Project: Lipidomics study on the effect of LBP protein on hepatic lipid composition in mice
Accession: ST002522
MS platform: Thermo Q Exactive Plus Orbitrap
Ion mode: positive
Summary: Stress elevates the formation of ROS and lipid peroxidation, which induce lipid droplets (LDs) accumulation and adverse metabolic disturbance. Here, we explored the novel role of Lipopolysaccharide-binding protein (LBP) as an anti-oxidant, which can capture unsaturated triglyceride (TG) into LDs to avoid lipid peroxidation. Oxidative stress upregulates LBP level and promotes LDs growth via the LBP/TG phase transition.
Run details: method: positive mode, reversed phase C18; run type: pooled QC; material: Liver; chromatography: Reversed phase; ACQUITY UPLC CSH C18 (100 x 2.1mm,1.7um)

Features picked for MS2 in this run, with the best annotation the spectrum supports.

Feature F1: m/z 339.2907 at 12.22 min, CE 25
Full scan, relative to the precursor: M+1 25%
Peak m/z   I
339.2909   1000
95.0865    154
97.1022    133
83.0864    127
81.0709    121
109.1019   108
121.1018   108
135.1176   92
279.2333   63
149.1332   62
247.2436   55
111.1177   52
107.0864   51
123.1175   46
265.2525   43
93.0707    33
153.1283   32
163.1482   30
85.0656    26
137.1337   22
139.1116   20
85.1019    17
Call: The ion is C21H39O3+. Possibly formed in the source.
Peaks:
  81.0709 C6H9+
  83.0864 C6H11+
  85.0656 C5H9O+
  85.1019 C6H13+
  93.0707 C7H9+
  95.0865 C7H11+
  97.1022 C7H13+
  107.0864 C8H11+
  109.1019 C8H13+
  111.1177 C8H15+
  123.1175 C9H15+
  135.1176 C10H15+
  137.1337 C10H17+
  149.1332 C11H17+ (loss of C10H22O3)
  153.1283 C10H17O+ (loss of C11H22O2)
  247.2436 C18H31+ (loss of C3H8O3)
  279.2333 C18H31O2+ (loss of C3H8O)
  339.2909 C21H39O3+ precursor

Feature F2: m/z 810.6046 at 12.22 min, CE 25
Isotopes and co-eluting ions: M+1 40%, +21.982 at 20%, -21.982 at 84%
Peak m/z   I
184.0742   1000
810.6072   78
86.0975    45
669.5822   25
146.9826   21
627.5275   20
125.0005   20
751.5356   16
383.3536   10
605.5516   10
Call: Likely formula C46H84NO8P ([M+H]+, ion C46H85NO8P+).
Peaks:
  86.0975 C5H12N+
  184.0742 C5H15NO4P+
  810.6072 C46H85NO8P+ precursor

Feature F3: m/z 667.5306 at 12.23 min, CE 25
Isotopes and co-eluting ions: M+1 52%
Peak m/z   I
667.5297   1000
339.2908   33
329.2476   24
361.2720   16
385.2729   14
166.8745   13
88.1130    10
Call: Likely formula C41H72O5 ([M+Na]+, ion C41H72NaO5+).
Peaks:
  329.2476 C20H34NaO2+
  385.2729 C23H38NaO3+
  667.5297 C41H72NaO5+ precursor

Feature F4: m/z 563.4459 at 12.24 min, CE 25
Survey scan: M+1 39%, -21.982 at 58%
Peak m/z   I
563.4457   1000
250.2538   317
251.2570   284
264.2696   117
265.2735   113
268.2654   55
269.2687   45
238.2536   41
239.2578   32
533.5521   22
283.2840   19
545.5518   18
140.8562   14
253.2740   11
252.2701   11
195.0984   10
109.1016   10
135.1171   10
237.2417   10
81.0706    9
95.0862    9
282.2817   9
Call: Unassigned.

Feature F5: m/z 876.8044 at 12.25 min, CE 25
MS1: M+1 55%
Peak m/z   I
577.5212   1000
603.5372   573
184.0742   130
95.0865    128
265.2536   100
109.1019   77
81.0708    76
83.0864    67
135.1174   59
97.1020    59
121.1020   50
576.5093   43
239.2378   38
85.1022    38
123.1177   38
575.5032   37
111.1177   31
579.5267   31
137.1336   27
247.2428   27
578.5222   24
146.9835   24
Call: Level 3: TG 52:2 | C55H102O6 | [M+NH4]+.
Peaks:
  81.0708 C6H9+
  83.0864 C6H11+
  95.0865 C7H11+
  97.1020 C7H13+
  109.1019 C8H13+
  135.1174 C10H15+
  603.5372 C39H71O4+

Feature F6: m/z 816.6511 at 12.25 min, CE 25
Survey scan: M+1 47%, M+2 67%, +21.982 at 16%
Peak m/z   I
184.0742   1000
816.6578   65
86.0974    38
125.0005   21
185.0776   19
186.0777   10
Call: Fragments are those of a phosphatidylcholine. Mass fits PC 38:1, C46H90NO8P, as [M+H]+.
Peaks:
  184.0742 C5H15NO4P+
  816.6578 C46H91NO8P+ precursor

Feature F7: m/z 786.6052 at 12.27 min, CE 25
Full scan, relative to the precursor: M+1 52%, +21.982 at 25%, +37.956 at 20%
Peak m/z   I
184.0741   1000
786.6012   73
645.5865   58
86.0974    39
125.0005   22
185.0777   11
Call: The ion is C44H85NO8P+.
Peaks:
  184.0741 C5H15NO4P+
  645.5865 C42H77O4+ (loss of C2H8NO4P)
  786.6012 C44H85NO8P+ precursor

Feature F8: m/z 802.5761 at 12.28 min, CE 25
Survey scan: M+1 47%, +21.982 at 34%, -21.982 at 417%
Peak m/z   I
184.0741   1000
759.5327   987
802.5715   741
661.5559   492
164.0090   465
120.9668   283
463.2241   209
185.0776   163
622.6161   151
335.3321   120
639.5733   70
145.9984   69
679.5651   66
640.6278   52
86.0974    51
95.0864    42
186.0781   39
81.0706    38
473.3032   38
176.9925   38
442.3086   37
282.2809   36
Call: No annotation.

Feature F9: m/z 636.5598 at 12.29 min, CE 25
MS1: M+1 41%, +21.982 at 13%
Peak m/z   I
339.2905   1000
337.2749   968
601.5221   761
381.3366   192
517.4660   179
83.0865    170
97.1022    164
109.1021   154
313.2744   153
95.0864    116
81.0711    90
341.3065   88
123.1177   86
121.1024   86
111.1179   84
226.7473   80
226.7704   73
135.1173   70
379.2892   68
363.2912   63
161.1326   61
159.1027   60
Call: [M+NH4]+ of DG 18:1_18:2, C39H70O5 (rule-based lipid annotation). Chain lengths come from the fragments; sn-positions and double-bond positions are open.
Peaks:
  81.0711 C6H9+
  83.0865 C6H11+
  95.0864 C7H11+
  97.1022 C7H13+
  109.1021 C8H13+
  111.1179 C8H15+
  123.1177 C9H15+
  135.1173 C10H15+
  159.1027 C8H15O3+
  341.3065 C21H41O3+
  363.2912 C23H39O3+
  517.4660 C34H61O3+ (loss of C5H13NO2)
  601.5221 C39H69O4+ (loss of H2O + NH3)

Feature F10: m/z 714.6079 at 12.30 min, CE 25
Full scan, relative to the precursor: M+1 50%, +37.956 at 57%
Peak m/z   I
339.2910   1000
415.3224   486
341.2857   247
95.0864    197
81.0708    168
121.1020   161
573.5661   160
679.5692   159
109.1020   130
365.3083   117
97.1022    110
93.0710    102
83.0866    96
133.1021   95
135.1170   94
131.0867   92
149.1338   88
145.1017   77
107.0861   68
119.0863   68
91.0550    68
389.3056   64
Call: diacylglycerol; DG 18:1_24:5; C45H76O5; [M+NH4]+. Chain lengths come from the fragments; sn-positions and double-bond positions are open.
Peaks:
  81.0708 C6H9+
  83.0866 C6H11+
  91.0550 C7H7+
  93.0710 C7H9+
  95.0864 C7H11+
  97.1022 C7H13+
  107.0861 C8H11+
  109.1020 C8H13+
  119.0863 C9H11+
  131.0867 C10H11+
  133.1021 C10H13+
  135.1170 C10H15+
  145.1017 C11H13+
  149.1338 C11H17+
  339.2910 C21H39O3+
  341.2857 C24H37O+
  365.3083 C23H41O3+
  415.3224 C27H43O3+
  573.5661 C39H73O2+ (loss of C6H7NO3)
  679.5692 C45H75O4+ (loss of H2O + NH3)

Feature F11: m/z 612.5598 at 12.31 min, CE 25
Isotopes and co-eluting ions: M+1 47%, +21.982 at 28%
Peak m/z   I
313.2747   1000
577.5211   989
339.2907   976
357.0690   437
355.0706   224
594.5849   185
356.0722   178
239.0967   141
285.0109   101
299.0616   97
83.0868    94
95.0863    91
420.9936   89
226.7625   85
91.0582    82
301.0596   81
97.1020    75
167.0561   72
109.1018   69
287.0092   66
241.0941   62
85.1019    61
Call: Fragments are those of a diacylglycerol. Mass fits DG 16:0_18:1, C37H70O5, as [M+NH4]+. Chain lengths come from the fragments; sn-positions and double-bond positions are open.
Peaks:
  83.0868 C6H11+
  85.1019 C6H13+
  95.0863 C7H11+
  97.1020 C7H13+
  109.1018 C8H13+

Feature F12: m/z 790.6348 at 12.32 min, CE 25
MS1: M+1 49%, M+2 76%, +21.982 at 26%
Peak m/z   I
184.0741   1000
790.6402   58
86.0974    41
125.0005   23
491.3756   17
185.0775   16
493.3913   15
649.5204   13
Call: Lipid: PC 36:0 (C44H88NO8P, [M+H]+). Sum composition; the individual chains are not resolved.
Peaks:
  86.0974 C5H12N+
  184.0741 C5H15NO4P+
  790.6402 C44H89NO8P+ precursor

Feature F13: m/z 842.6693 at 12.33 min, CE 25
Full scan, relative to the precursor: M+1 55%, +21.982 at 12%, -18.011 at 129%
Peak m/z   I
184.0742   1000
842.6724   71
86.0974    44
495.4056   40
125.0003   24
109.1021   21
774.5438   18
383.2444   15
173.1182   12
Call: Fragments are those of a phosphatidylcholine. Mass fits PC 40:2, C48H92NO8P, as [M+H]+.
Peaks:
  86.0974 C5H12N+
  184.0742 C5H15NO4P+
  842.6724 C48H93NO8P+ precursor

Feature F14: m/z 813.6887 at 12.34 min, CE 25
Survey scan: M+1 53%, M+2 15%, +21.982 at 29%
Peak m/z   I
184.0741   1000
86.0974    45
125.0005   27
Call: Lipid SM 42:2;O2 (C47H93N2O6P, [M+H]+); chains and positions are not fixed.
Peaks:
  86.0974 C5H12N+
  184.0741 C5H15NO4P+

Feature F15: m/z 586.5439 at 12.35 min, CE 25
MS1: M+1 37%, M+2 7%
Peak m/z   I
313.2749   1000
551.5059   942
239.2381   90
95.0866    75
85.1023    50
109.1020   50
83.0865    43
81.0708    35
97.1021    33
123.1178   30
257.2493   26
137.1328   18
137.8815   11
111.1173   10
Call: Level 3: DG 16:0_16:0 | C35H68O5 | [M+NH4]+. Branching and the place of the chain on the backbone are not determined.
Peaks:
  83.0865 C6H11+
  85.1023 C6H13+
  95.0866 C7H11+
  109.1020 C8H13+
  239.2381 C16H31O+
  551.5059 C35H67O4+ (loss of H2O + NH3)

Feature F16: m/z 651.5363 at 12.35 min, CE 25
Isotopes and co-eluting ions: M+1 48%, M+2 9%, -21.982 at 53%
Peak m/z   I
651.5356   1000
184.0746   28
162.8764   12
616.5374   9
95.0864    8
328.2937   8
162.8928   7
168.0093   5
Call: Unknown.

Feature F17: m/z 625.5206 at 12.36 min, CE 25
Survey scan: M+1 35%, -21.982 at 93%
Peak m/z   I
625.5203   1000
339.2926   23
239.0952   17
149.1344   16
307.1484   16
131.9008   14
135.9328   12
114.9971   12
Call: Unassigned.

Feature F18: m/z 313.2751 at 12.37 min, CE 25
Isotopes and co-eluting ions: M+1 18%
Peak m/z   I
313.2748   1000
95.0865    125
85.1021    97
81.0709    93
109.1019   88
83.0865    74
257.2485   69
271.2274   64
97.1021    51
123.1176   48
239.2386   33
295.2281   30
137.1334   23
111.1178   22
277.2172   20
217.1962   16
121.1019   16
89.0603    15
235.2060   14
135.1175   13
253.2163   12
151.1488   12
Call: The ion is C19H37O3+. Possibly formed in the source.
Peaks:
  81.0709 C6H9+
  83.0865 C6H11+
  85.1021 C6H13+
  95.0865 C7H11+
  97.1021 C7H13+
  109.1019 C8H13+
  111.1178 C8H15+
  123.1176 C9H15+ (loss of C10H22O3)
  135.1175 C10H15+ (loss of C9H22O3)
  137.1334 C10H17+ (loss of C9H20O3)
  151.1488 C11H19+ (loss of C8H18O3)
  217.1962 C16H25+ (loss of C3H12O3)
  239.2386 C16H31O+ (loss of C3H6O2)
  313.2748 C19H37O3+ precursor

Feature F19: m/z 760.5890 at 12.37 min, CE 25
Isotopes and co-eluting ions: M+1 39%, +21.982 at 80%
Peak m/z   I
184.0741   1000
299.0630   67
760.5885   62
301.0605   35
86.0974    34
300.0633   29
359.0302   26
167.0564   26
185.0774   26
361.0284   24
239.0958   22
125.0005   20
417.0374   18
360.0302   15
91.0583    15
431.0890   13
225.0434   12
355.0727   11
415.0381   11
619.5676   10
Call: [M+H]+ of PC 34:1, C42H82NO8P (rule-based lipid annotation). Only the total of carbons and double bonds is known.
Peaks:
  184.0741 C5H15NO4P+
  760.5885 C42H83NO8P+ precursor

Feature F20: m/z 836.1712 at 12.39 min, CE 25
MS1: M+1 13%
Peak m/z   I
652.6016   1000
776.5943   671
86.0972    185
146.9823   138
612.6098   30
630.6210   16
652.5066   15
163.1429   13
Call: Unassigned.
